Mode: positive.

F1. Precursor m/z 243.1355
120.056[145] = C6H6N3+ (loss of C6H9N3)
122.073[100]
134.073[118]
135.068[98]
136.087[127] = C7H10N3+ (loss of C5H5N3)
161.082[767] = C8H9N4+ (loss of C4H6N2)
163.099[119] = C8H11N4+ (loss of C4H4N2)
175.100[105]
179.093[183]
180.177[99]
202.109[1000] = C10H12N5+ (loss of C2H3N)
220.119[456]
226.180[481]
243.136[459] = C12H15N6+ (precursor)
Ion formula C12H15N6+; adduct and structure open. Another ion of the same compound would help confirm this. Confidence 0.97. Elutes at 6.8 min.

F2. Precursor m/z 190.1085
80.050[148] = C5H6N+ (loss of C4H6N4)
107.061[177] = C6H7N2+ (loss of C3H5N3)
108.056[158] = C5H6N3+ (loss of C4H6N2)
109.076[117] = C6H9N2+ (loss of C3H3N3)
110.072[203] = C5H8N3+ (loss of C4H4N2)
111.079[106]
122.072[136] = C6H8N3+ (loss of C3H4N2)
124.087[149] = C6H10N3+ (loss of C3H2N2)
148.087[280] = C8H10N3+ (loss of CH2N2)
149.082[1000] = C7H9N4+ (loss of C2H3N)
150.089[132]
163.098[104] = C8H11N4+ (loss of HCN)
173.082[125] = C9H9N4+ (loss of NH3)
190.109[392] = C9H12N5+ (precursor)
Ion formula C9H12N5+; adduct and structure open. Confidence 0.97. Elutes at 6.7 min.

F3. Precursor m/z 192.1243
109.076[280] = C6H9N2+ (loss of C3H5N3)
110.072[615] = C5H8N3+ (loss of C4H6N2)
111.080[186]
111.093[174]
112.087[240] = C5H10N3+ (loss of C4H4N2)
124.087[164] = C6H10N3+ (loss of C3H4N2)
133.078[153]
134.071[139] = C7H8N3+ (loss of C2H6N2)
136.089[212]
149.084[240]
150.105[301]
151.098[464] = C7H11N4+ (loss of C2H3N)
175.098[235] = C9H11N4+ (loss of NH3)
192.124[1000] = C9H14N5+ (precursor)
Ion formula C9H14N5+; adduct and structure open. Confidence 0.96. Elutes at 7.2 min.

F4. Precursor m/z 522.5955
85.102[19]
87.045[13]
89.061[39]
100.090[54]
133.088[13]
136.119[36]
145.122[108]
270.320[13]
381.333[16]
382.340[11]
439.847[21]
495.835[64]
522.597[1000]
Unknown. Elutes at 7.0 min.

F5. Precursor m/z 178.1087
95.061[267] = C5H7N2+ (loss of C3H5N3)
96.056[87] = C4H6N3+ (loss of C4H6N2)
97.076[85] = C5H9N2+ (loss of C3H3N3)
110.072[232] = C5H8N3+ (loss of C3H4N2)
111.092[61] = C6H11N2+ (loss of C2HN3)
112.087[71] = C5H10N3+ (loss of C3H2N2)
120.056[81] = C6H6N3+ (loss of C2H6N2)
122.072[73] = C6H8N3+ (loss of C2H4N2)
136.087[324] = C7H10N3+ (loss of CH2N2)
137.082[1000] = C6H9N4+ (loss of C2H3N)
138.102[109] = C7H12N3+ (loss of CN2)
161.082[87] = C8H9N4+ (loss of NH3)
162.102[82]
178.109[247] = C8H12N5+ (precursor)
Ion formula C8H12N5+; adduct and structure open. Confidence 1.00. Elutes at 6.9 min.

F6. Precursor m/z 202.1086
79.030[52] = C4H3N2+ (loss of C6H9N3)
93.045[65] = C5H5N2+ (loss of C5H7N3)
120.056[179] = C6H6N3+ (loss of C4H6N2)
121.064[61]
122.072[49] = C6H8N3+ (loss of C4H4N2)
134.071[73] = C7H8N3+ (loss of C3H4N2)
135.067[58] = C6H7N4+ (loss of C4H5N)
136.087[53] = C7H10N3+ (loss of C3H2N2)
161.082[1000] = C8H9N4+ (loss of C2H3N)
162.087[97]
163.098[55] = C8H11N4+ (loss of C2HN)
175.098[55] = C9H11N4+ (loss of HCN)
179.093[114]
202.109[285] = C10H12N5+ (precursor)
Ion formula C10H12N5+; adduct and structure open. Confidence 0.99. Elutes at 6.4 min.

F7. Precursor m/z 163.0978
81.045[292] = C4H5N2+ (loss of C4H6N2)
82.053[235]
83.061[179] = C4H7N2+ (loss of C4H4N2)
95.061[156] = C5H7N2+ (loss of C3H4N2)
97.076[129] = C5H9N2+ (loss of C3H2N2)
121.076[98] = C7H9N2+ (loss of CH2N2)
122.071[866] = C6H8N3+ (loss of C2H3N)
123.079[280]
124.087[123] = C6H10N3+ (loss of C2HN)
136.087[341] = C7H10N3+ (loss of HCN)
140.082[107]
146.071[74] = C8H8N3+ (loss of NH3)
148.087[113]
163.098[1000] = C8H11N4+ (precursor)
Ion formula C8H11N4+; adduct and structure open. Confidence 1.00. Elutes at 7.1 min.

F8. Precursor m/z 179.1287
95.061[275] = C5H7N2+ (loss of C4H8N2)
97.077[146] = C5H9N2+ (loss of C4H6N2)
110.072[264] = C5H8N3+ (loss of C4H7N)
111.092[99] = C6H11N2+ (loss of C3H4N2)
112.087[183] = C5H10N3+ (loss of C4H5N)
116.972[263]
122.072[135] = C6H8N3+ (loss of C3H7N)
136.087[259] = C7H10N3+ (loss of C2H5N)
137.082[1000] = C6H9N4+ (loss of C3H6)
138.102[253] = C7H12N3+ (loss of C2H3N)
139.098[142] = C6H11N4+ (loss of C3H4)
139.988[119]
162.102[113] = C9H12N3+ (loss of NH3)
179.129[362] = C9H15N4+ (precursor)
Ion formula C9H15N4+; adduct and structure open. Confidence 1.00. Elutes at 7.4 min.

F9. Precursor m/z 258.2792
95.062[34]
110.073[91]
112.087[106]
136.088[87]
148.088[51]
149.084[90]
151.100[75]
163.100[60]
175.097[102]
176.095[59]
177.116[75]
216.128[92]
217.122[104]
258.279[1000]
Unknown. Elutes at 7.0 min.

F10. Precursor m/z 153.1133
83.061[52] = C4H7N2+ (loss of C3H6N2)
85.077[116] = C4H9N2+ (loss of C3H4N2)
95.061[198] = C5H7N2+ (loss of C2H6N2)
97.076[79] = C5H9N2+ (loss of C2H4N2)
109.076[108] = C6H9N2+ (loss of CH4N2)
110.072[184] = C5H8N3+ (loss of C2H5N)
111.080[156]
111.092[379] = C6H11N2+ (loss of CH2N2)
112.036[89]
112.087[1000] = C5H10N3+ (loss of C2H3N)
113.090[47]
136.087[302] = C7H10N3+ (loss of NH3)
137.107[45]
153.113[482] = C7H13N4+ (precursor)
Ion formula probably C7H13N4+. Confidence 0.84. Elutes at 7.1 min.

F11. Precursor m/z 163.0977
81.045[371] = C4H5N2+ (loss of C4H6N2)
82.053[318]
83.061[112] = C4H7N2+ (loss of C4H4N2)
95.061[151] = C5H7N2+ (loss of C3H4N2)
97.076[110] = C5H9N2+ (loss of C3H2N2)
105.034[89]
121.064[83]
121.076[81] = C7H9N2+ (loss of CH2N2)
122.072[994] = C6H8N3+ (loss of C2H3N)
123.079[352]
124.088[98] = C6H10N3+ (loss of C2HN)
136.087[404] = C7H10N3+ (loss of HCN)
140.082[133]
163.098[1000] = C8H11N4+ (precursor)
Ion formula C8H11N4+; adduct and structure open. Confidence 1.00. Elutes at 6.5 min.

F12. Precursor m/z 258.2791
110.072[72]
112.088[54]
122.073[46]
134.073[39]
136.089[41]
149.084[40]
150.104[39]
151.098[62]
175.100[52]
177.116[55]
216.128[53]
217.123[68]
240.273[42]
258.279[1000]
Not annotated. Elutes at 7.1 min.

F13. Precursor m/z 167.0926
83.061[21]
97.076[22]
109.076[59] = C6H9N2+ (loss of CH2N2O)
111.092[32]
122.071[35]
124.087[206] = C6H10N3+ (loss of HNCO)
125.082[1000] = C5H9N4+ (loss of C2H2O)
126.066[22]
126.086[56]
126.102[27]
150.102[65]
167.092[142] = C7H11N4O+ (precursor)
Ion C7H11N4O+, likely [M+H]+ of C7H10N4O; structure open. Class: Organonitrogen compounds. Confidence 0.95. Elutes at 7.0 min.
Candidates for C7H10N4O [M+H]+, with the chance of each: CC(=O)Nc1nc(C)nc(C)n1 (in silico), p=6%; CC(=O)Nc1nnc(C)c(C)n1 (in silico), p=5%; N-[6-(methylamino)pyrimidin-4-yl]acetamide, CNc1cc(NC(C)=O)ncn1, p=4%; something else, p=85%

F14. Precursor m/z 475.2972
251.046[856] = C12H12O4P+
252.050[125]
307.109[704] = C16H20O4P+ (loss of C12H24)
308.112[144]
363.172[1000] = C20H28O4P+ (loss of C8H16)
364.175[266]
365.180[28]
397.329[87]
419.234[173] = C24H36O4P+ (loss of C4H8)
420.237[58]
Ion C28H44O4P+, likely [M+H]+ of C28H43O4P; structure open. Class: Organic phosphoric acids and derivatives. Confidence 0.90. Elutes at 6.6 min.
Candidates for C28H43O4P [M+H]+, with the chance of each: bis(2,4-ditert-butylphenyl) hydrogen phosphate, CC(C)(C)c1ccc(OP(=O)(O)Oc2ccc(C(C)(C)C)cc2C(C)(C)C)c(C(C)(C)C)c1, p=30%; bis(2,6-ditert-butylphenyl) hydrogen phosphate, CC(C)(C)c1cccc(C(C)(C)C)c1OP(=O)(O)Oc1c(C(C)(C)C)cccc1C(C)(C)C, p=7%; CC(C)(C)CC(C)(C)c1ccc(OP(=O)(O)Oc2ccc(C(C)(C)CC(C)(C)C)cc2)cc1, p=4%; bis(3,5-ditert-butylphenyl) hydrogen phosphate, CC(C)(C)c1cc(OP(=O)(O)Oc2cc(C(C)(C)C)cc(C(C)(C)C)c2)cc(C(C)(C)C)c1, p=3%; something else, p=56%

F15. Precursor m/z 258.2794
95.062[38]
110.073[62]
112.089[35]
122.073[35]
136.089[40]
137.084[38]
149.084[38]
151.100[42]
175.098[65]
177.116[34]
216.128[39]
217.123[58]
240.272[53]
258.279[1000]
No annotation. Elutes at 7.2 min.

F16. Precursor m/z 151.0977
83.061[106] = C4H7N2+ (loss of C3H4N2)
88.005[77]
95.061[92] = C5H7N2+ (loss of C2H4N2)
97.076[92] = C5H9N2+ (loss of C2H2N2)
109.076[203] = C6H9N2+ (loss of CH2N2)
110.072[621] = C5H8N3+ (loss of C2H3N)
111.079[1000]
111.091[193] = C6H11N2+ (loss of CN2)
112.088[302] = C5H10N3+ (loss of C2HN)
122.071[73] = C6H8N3+ (loss of CH3N)
124.087[164] = C6H10N3+ (loss of HCN)
134.071[123] = C7H8N3+ (loss of NH3)
136.087[102]
151.098[933] = C7H11N4+ (precursor)
Ion formula C7H11N4+; adduct and structure open. Confidence 0.99. Elutes at 6.6 min.

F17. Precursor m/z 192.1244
83.061[130] = C4H7N2+ (loss of C5H7N3)
109.076[236] = C6H9N2+ (loss of C3H5N3)
110.072[619] = C5H8N3+ (loss of C4H6N2)
111.080[202]
111.093[147]
112.087[252] = C5H10N3+ (loss of C4H4N2)
124.087[139] = C6H10N3+ (loss of C3H4N2)
134.071[182] = C7H8N3+ (loss of C2H6N2)
136.087[165] = C7H10N3+ (loss of C2H4N2)
149.082[354] = C7H9N4+ (loss of C2H5N)
150.104[309]
151.098[427] = C7H11N4+ (loss of C2H3N)
175.098[239] = C9H11N4+ (loss of NH3)
192.124[1000] = C9H14N5+ (precursor)
Ion formula C9H14N5+; adduct and structure open. Confidence 0.96. Elutes at 6.4 min.

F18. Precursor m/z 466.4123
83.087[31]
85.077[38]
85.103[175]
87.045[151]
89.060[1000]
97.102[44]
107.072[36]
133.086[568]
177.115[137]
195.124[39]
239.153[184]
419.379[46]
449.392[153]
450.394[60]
Unassigned. Elutes at 6.6 min.

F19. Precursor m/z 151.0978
83.061[96] = C4H7N2+ (loss of C3H4N2)
88.005[66]
95.061[93] = C5H7N2+ (loss of C2H4N2)
97.076[84] = C5H9N2+ (loss of C2H2N2)
109.076[185] = C6H9N2+ (loss of CH2N2)
110.072[587] = C5H8N3+ (loss of C2H3N)
111.079[1000]
111.091[175] = C6H11N2+ (loss of CN2)
112.088[270] = C5H10N3+ (loss of C2HN)
124.087[176] = C6H10N3+ (loss of HCN)
134.071[107] = C7H8N3+ (loss of NH3)
135.092[57]
136.087[97]
151.098[889] = C7H11N4+ (precursor)
Ion formula C7H11N4+; adduct and structure open. Confidence 0.99. Elutes at 7.1 min.

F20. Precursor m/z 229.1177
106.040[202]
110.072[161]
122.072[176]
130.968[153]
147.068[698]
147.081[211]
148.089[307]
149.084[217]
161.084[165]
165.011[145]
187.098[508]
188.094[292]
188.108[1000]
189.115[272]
Not annotated. Elutes at 6.9 min.

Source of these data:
Species: Homo sapiens
Mass spectrometer: Q Exactive
Preparation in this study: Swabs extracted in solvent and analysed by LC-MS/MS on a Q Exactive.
Material: skin swab
Area: right
Title: MS Group 3 through 3
